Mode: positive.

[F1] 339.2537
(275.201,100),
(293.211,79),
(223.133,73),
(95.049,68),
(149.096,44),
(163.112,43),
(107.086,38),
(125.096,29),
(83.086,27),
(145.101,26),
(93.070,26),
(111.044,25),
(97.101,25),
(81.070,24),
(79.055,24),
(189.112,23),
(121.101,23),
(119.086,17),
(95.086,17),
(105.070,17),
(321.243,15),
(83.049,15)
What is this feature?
C20H35O4+; most likely C20H34O4 as [M+H]+. No structure assigned. RT = 12.3 min.
Assigned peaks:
- 79.055 C6H7+
- 81.070 C6H9+
- 83.049 C5H7O+
- 83.086 C6H11+
- 93.070 C7H9+
- 95.049 C6H7O+
- 95.086 C7H11+
- 97.101 C7H13+
- 105.070 C8H9+
- 107.086 C8H11+
- 111.044 C6H7O2+
- 119.086 C9H11+
- 121.101 C9H13+
- 125.096 C8H13O+
- 145.101 C11H13+
- 149.096 C10H13O+
- 163.112 C11H15O+
- 189.112 C9H17O4+
- 223.133 C13H19O3+
- 275.201 C18H27O2+
- 293.211 C18H29O3+
- 321.243 C20H33O3+

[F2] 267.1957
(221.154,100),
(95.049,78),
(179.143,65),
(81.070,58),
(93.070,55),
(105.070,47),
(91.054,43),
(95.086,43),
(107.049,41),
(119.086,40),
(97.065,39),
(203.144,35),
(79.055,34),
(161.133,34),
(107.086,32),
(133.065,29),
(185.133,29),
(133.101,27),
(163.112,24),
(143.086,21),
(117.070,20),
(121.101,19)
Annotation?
The ion is C16H27O3+. RT = 12.3 min.
Assigned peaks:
- 79.055 C6H7+
- 81.070 C6H9+
- 91.054 C7H7+
- 93.070 C7H9+
- 95.049 C6H7O+
- 95.086 C7H11+
- 97.065 C6H9O+
- 105.070 C8H9+
- 107.049 C7H7O+
- 107.086 C8H11+
- 117.070 C9H9+
- 119.086 C9H11+
- 121.101 C9H13+
- 133.065 C9H9O+
- 133.101 C10H13+
- 143.086 C11H11+
- 161.133 C12H17+
- 163.112 C11H15O+
- 179.143 C12H19O+
- 185.133 C14H17+
- 203.144 C14H19O+
- 221.154 C14H21O2+

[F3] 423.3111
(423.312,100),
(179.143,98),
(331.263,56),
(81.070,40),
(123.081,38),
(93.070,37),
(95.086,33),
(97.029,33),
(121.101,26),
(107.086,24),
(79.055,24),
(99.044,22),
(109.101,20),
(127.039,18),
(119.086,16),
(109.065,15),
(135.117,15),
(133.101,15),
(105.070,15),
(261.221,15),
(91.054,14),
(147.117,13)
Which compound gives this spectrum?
C25H43O5+; most likely C25H42O5 as [M+H]+. No structure assigned. RT = 12.3 min.
Assigned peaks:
- 79.055 C6H7+
- 81.070 C6H9+
- 91.054 C7H7+
- 93.070 C7H9+
- 95.086 C7H11+
- 97.029 C5H5O2+
- 99.044 C5H7O2+
- 105.070 C8H9+
- 107.086 C8H11+
- 109.065 C7H9O+
- 109.101 C8H13+
- 119.086 C9H11+
- 121.101 C9H13+
- 123.081 C8H11O+
- 127.039 C6H7O3+
- 133.101 C10H13+
- 135.117 C10H15+
- 147.117 C11H15+
- 179.143 C12H19O+
- 261.221 C18H29O+
- 331.263 C22H35O2+
- 423.312 C25H43O5+ (precursor)
Candidates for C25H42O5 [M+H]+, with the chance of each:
- 16% CCCCCc1oc(C=CCCCCCCCCC(=O)OCC(O)CO)c(C)c1C (in silico)
- 84% none of these

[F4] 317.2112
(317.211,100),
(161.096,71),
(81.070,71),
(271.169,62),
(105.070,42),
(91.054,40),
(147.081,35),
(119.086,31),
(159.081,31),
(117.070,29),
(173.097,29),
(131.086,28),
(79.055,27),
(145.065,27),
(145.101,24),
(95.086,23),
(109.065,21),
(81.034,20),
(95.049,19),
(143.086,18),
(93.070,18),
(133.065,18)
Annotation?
The ion is C20H29O3+. RT = 12.3 min.
Assigned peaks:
- 79.055 C6H7+
- 81.034 C5H5O+
- 81.070 C6H9+
- 91.054 C7H7+
- 93.070 C7H9+
- 95.049 C6H7O+
- 95.086 C7H11+
- 105.070 C8H9+
- 109.065 C7H9O+
- 117.070 C9H9+
- 119.086 C9H11+
- 131.086 C10H11+
- 133.065 C9H9O+
- 143.086 C11H11+
- 145.065 C10H9O+
- 145.101 C11H13+
- 147.081 C10H11O+
- 159.081 C11H11O+
- 161.096 C11H13O+
- 173.097 C12H13O+
- 271.169 C18H23O2+
- 317.211 C20H29O3+ (precursor)

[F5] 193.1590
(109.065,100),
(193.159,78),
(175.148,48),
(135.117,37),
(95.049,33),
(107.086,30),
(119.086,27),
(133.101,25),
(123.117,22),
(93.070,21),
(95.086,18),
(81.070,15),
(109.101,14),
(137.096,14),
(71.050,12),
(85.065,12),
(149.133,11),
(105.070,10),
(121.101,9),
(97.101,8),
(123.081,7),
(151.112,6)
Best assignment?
The ion is C13H21O+. RT = 12.3 min.
Assigned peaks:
- 71.050 C4H7O+
- 81.070 C6H9+
- 85.065 C5H9O+
- 93.070 C7H9+
- 95.049 C6H7O+
- 95.086 C7H11+
- 97.101 C7H13+
- 105.070 C8H9+
- 107.086 C8H11+
- 109.065 C7H9O+
- 109.101 C8H13+
- 119.086 C9H11+
- 121.101 C9H13+
- 123.081 C8H11O+
- 123.117 C9H15+
- 133.101 C10H13+
- 135.117 C10H15+
- 137.096 C9H13O+
- 149.133 C11H17+
- 151.112 C10H15O+
- 175.148 C13H19+
- 193.159 C13H21O+ (precursor)
Candidates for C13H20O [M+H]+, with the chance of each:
- 39% Ionone, CC(=O)C=CC1C(C)=CCCC1(C)C
- 10% pseudoionone, CC(=O)C=CC=C(C)CCC=C(C)C
- 4% 7-methyl-4-propan-2-yl-1,3,3a,4,5,7a-hexahydroinden-2-one, CC1=CCC(C(C)C)C2CC(=O)CC12
- 47% none of these

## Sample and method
Species named by the depositors: Solanum lycopersicum
MS platform: Q Exactive
Sample: extract: methanol-water (1:1); method: Scherzo column, positive ESI, Q Exactive; material: soil
Project: Tomato Endophyte Positive Mode
